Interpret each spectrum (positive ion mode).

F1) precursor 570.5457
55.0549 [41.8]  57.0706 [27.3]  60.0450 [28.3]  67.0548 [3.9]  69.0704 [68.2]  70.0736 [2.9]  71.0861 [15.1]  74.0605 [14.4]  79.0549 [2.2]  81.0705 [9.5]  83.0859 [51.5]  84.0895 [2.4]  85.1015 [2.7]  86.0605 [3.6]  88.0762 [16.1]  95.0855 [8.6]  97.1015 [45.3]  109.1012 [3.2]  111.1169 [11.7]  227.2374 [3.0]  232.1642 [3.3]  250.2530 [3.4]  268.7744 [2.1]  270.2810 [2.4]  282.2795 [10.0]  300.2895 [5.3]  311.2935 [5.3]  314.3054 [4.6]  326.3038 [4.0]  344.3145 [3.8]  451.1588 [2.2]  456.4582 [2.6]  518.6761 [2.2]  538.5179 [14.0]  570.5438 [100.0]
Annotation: Ion formula C35H72NO4+; adduct and structure open. RT = 4.8 min

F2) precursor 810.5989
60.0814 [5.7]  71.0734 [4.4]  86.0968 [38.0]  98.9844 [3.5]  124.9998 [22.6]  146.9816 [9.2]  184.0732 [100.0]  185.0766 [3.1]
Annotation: Likely formula C46H84NO8P ([M+H]+, ion C46H85NO8P+). Likely class: Glycerophospholipids. RT = 4.8 min

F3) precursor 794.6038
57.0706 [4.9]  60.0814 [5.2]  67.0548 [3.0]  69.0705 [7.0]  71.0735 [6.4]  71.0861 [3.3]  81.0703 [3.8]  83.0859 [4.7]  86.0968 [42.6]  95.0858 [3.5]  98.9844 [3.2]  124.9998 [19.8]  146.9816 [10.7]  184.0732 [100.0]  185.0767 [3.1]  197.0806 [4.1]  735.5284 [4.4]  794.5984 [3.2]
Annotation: Ion formula C44H86NNaO7P+; adduct and structure open. Likely class: Glycerophospholipids. This ion alone may not settle the call. RT = 4.8 min

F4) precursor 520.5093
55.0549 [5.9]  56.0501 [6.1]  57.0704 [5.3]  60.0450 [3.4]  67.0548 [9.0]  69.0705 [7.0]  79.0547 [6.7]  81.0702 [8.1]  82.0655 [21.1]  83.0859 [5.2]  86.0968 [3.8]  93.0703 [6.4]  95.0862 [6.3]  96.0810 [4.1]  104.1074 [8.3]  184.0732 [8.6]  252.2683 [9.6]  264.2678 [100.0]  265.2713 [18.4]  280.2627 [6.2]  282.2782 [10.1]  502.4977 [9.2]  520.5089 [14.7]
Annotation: [M+H-H2O]+ of Cer 18:1;O2/16:0, C34H67NO3 (rule-based lipid annotation). Double-bond positions are not determined. RT = 4.8 min

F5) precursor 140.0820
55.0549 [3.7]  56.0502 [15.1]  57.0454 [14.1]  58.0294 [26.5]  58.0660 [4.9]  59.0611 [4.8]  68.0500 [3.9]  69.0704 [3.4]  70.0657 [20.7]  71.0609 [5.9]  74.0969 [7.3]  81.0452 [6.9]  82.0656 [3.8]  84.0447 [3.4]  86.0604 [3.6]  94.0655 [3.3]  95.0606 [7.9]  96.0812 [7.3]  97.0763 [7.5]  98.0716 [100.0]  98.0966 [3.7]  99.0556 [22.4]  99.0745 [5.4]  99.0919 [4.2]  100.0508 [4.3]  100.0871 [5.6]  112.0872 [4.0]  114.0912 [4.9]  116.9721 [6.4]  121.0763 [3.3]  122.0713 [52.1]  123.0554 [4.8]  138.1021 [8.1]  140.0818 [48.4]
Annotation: Likely formula C6H9N3O ([M+H]+, ion C6H10N3O+). RT = 4.9 min

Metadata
Species: Mus musculus
Acquired on: Q Exactive Plus
Study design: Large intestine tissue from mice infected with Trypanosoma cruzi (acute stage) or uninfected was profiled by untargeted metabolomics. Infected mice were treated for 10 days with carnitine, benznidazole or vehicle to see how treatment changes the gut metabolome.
This injection: intestine segment position: C; material: large intestine tissue; time: 10 days of treatment; treatment: vehicle; health: acute Chagas disease (T. cruzi infected)
Dataset: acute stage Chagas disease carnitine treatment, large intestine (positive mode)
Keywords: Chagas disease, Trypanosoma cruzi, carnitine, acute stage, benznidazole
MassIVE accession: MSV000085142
